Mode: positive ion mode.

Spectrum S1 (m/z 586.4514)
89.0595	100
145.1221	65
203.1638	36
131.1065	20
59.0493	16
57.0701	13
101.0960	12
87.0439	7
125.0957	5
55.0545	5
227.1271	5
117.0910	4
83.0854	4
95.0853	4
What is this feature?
Likely formula C29H60O10 ([M+NH4]+, ion C29H64NO10+). Likely class: Organooxygen compounds. Confidence 0.90. RT 383 s.
Annotated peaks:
  227.1271 C12H19O4+
  203.1638 C11H23O3+
  145.1221 C8H17O2+
  131.1065 C7H15O2+
  125.0957 C8H13O+
  117.0910 C6H13O2+
  101.0960 C6H13O+
  89.0595 C4H9O2+
  87.0439 C4H7O2+
  83.0854 C6H11+
  59.0493 C3H7O+
  57.0701 C4H9+
  55.0545 C4H7+

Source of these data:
Source given for the study: built environment
MS platform: Q Exactive
Study design: Surfaces in office, research and teaching buildings were swabbed to profile the chemical makeup of the built environment. The design compares building types and surface materials, with blanks, pooled QC and standards as controls.
Sample: method: C18 positive ESI Q Exactive Plus; surface location: couch_Rarmrest; extract: 50% ethanol; material: wood surface swab; setting: office building
Data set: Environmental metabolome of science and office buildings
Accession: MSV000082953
